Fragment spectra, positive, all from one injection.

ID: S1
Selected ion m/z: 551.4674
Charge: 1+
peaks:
79.0543,15 (C6H7+)
81.0700,49 (C6H9+)
83.0856,28 (C6H11+)
85.1012,21 (C6H13+)
91.0542,15 (C7H7+)
93.0700,32 (C7H9+)
95.0855,61 (C7H11+)
107.0857,22 (C8H11+)
109.1012,39 (C8H13+)
111.0805,30 (C7H11O+)
121.1012,21 (C9H13+)
133.1010,26 (C10H13+)
147.1166,18 (C11H15+)
149.1328,23 (C11H17+)
177.1271,28 (C12H17O+)
239.2369,17 (C16H31O+)
277.2157,100 (C18H29O2+)
295.2262,36 (C18H31O3+)
//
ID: Ion formula probably C34H63O5+. Confidence 0.68. RT = 6.1 min

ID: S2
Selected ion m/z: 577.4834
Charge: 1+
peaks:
81.0700,65 (C6H9+)
83.0857,12 (C6H11+)
93.0698,13 (C7H9+)
95.0855,65 (C7H11+)
107.0856,13 (C8H11+)
109.1012,35 (C8H13+)
113.0962,15 (C7H13O+)
121.1012,16 (C9H13+)
123.1168,22 (C9H15+)
133.1012,14 (C10H13+)
135.1167,16 (C10H15+)
137.1326,16 (C10H17+)
147.1168,14 (C11H15+)
149.1327,14 (C11H17+)
261.2211,12 (C18H29O+)
279.2314,100 (C18H31O2+)
447.3467,10 (C28H47O4+ loss of C8H18O)
559.4728,16 (C36H63O4+ loss of H2O)
//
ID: Ion formula probably C36H65O5+. Confidence 0.90. RT = 6.2 min

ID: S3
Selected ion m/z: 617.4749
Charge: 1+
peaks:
195.0992,24 (C9H16NaO3+)
235.1305,33 (C12H20NaO3+)
305.2446,3
317.2074,2
335.2190,98 (C18H32NaO4+)
617.4756,100 (C36H66NaO6+ (precursor))
//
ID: Likely formula C36H66O6 ([M+Na]+, ion C36H66NaO6+). Class: Fatty Acyls. Confidence 0.90. RT = 6.2 min

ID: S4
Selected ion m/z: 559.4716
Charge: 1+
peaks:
79.0544,6 (C6H7+)
81.0701,91 (C6H9+)
93.0699,24 (C7H9+)
95.0855,100 (C7H11+)
107.0855,12 (C8H11+)
109.1011,34 (C8H13+)
121.1011,10 (C9H13+)
123.1169,22 (C9H15+)
133.1010,6 (C10H13+)
135.1172,10 (C10H15+)
137.1327,12 (C10H17+)
147.1166,7 (C11H15+)
163.1483,6 (C12H19+)
181.1226,5 (C11H17O2+)
187.1472,6 (C14H19+)
279.2317,26 (C18H31O2+)
283.0541,6
447.3489,9 (C28H47O4+ loss of C8H16)
//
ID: The ion is C36H63O4+. Confidence 0.98. RT = 6.2 min

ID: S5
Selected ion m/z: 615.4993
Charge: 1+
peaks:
79.0545,4 (C6H7+)
81.0698,20 (C6H9+)
83.0856,6 (C6H11+)
93.0699,10 (C7H9+)
95.0854,12 (C7H11+)
107.0854,4 (C8H11+)
109.1010,5 (C8H13+)
119.0856,10 (C9H11+)
121.1013,11 (C9H13+)
131.0857,5 (C10H11+)
133.1011,4 (C10H13+)
135.1168,10 (C10H15+)
145.1009,11 (C11H13+)
161.1330,5 (C12H17+)
261.2209,4 (C18H29O+)
523.4489,9 (C36H59O2+ loss of C3H8O3)
597.4851,14 (C39H65O4+ loss of H2O)
615.5003,100 (C39H67O5+ (precursor))
//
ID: The ion is C39H67O5+. Class: Glycerolipids. Confidence 0.99. RT = 6.3 min

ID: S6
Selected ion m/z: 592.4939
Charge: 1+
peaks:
79.0543,6 (C6H7+)
81.0701,14 (C6H9+)
93.0700,9 (C7H9+)
95.0855,11 (C7H11+)
107.0854,8 (C8H11+)
109.1014,7 (C8H13+)
119.0857,5 (C9H11+)
121.1012,10 (C9H13+)
133.1013,6 (C10H13+)
135.1167,8 (C10H15+)
137.0964,7 (C9H13O+)
139.1115,5 (C9H15O+)
149.1328,6 (C11H17+)
151.1120,9 (C10H15O+)
161.1326,5 (C12H17+)
277.2159,89 (C18H29O2+)
295.2263,100 (C18H31O3+)
447.3476,5 (C28H47O4+ loss of C8H19NO)
//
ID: Likely formula C36H62O5 ([M+NH4]+, ion C36H66NO5+). Confidence 0.85. RT = 6.4 min

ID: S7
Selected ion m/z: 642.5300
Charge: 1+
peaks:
95.0857,4 (C7H11+)
99.0808,2
109.1009,3
151.1118,35 (C10H15O+)
159.1170,4
177.1272,3
229.0721,3
277.2163,5 (C18H29O2+)
293.2109,100 (C18H29O3+)
538.1007,2
//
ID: Ion formula probably C37H72NO7+. Confidence 0.63. RT = 6.5 min

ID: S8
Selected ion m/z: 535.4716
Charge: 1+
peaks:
79.0545,5 (C6H7+)
81.0700,85 (C6H9+)
83.0857,11 (C6H11+)
85.1012,6 (C6H13+)
93.0700,13 (C7H9+)
95.0855,100 (C7H11+)
97.1013,5 (C7H13+)
107.0855,14 (C8H11+)
109.1012,37 (C8H13+)
123.1167,22 (C9H15+)
131.0851,5 (C10H11+)
133.1012,5 (C10H13+)
135.1165,10 (C10H15+)
137.1326,13 (C10H17+)
149.1325,10 (C11H17+)
173.1331,8 (C13H17+)
279.2320,29 (C18H31O2+)
535.4683,24 (C34H63O4+ (precursor))
//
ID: The ion is C34H63O4+. Confidence 0.92. RT = 6.5 min

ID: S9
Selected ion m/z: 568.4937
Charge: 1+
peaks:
79.0545,8 (C6H7+)
81.0701,12 (C6H9+)
93.0699,12 (C7H9+)
95.0491,6 (C6H7O+)
95.0856,13 (C7H11+)
107.0856,7 (C8H11+)
109.1015,8 (C8H13+)
121.1013,13 (C9H13+)
133.1013,6 (C10H13+)
135.1169,9 (C10H15+)
137.0960,7 (C9H13O+)
139.1117,5 (C9H15O+)
147.1169,6 (C11H15+)
149.1324,8 (C11H17+)
151.1121,9 (C10H15O+)
221.1536,5 (C14H21O2+)
277.2159,94 (C18H29O2+)
295.2263,100 (C18H31O3+)
//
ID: Likely formula C34H62O5 ([M+NH4]+, ion C34H66NO5+). Confidence 0.81. RT = 6.7 min

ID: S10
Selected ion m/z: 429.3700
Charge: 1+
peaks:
81.0699,4
85.1012,5 (C6H13+)
95.0855,5 (C7H11+)
109.1011,4
137.0961,4
149.0962,10 (C10H13O+)
163.1118,21 (C11H15O+)
165.0911,100 (C10H13O2+)
175.1118,7 (C12H15O+)
177.0910,11 (C11H13O2+)
187.1114,4
191.1066,12 (C12H15O2+)
201.1274,4
205.1224,13 (C13H17O2+)
219.1383,6 (C14H19O2+)
233.1536,4
401.3424,3
429.3729,40 (C29H49O2+ (precursor))
//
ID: The ion is C29H49O2+. Confidence 0.99. RT = 7.0 min.
Possible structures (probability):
Cc1c(C)c2c(c(C)c1O)C=CC(C)(CCCC(C)CCCC(C)CCCC(C)C)O2 as [M+H]+ 0.12
Tocopherylquinone, CC1=C(C)C(=O)C(CCC(C)(O)CCCC(C)CCCC(C)CCCC(C)C)=C(C)C1=O as [M+H-H2O]+ 0.09
Cc1c(C)c2c(c(C)c1O)CCC(C)(CCCC(C)CCCC(C)CCCC(C)(C)O)O2 as [M+H-H2O]+ 0.04
13-hydroxy-alpha-tocopherol, Cc1c(C)c2c(c(C)c1O)CCC(C)(CCCC(C)CCCC(C)CCCC(C)CO)O2 as [M+H-H2O]+ 0.03
other 0.72

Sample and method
Organism: Zea mays, Bacillus subtilis
Acquired on: Q-Exactive
Preparation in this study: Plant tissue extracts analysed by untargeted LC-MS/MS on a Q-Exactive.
Time: time point T3
Material: seed
Project: Corn Time Laps II
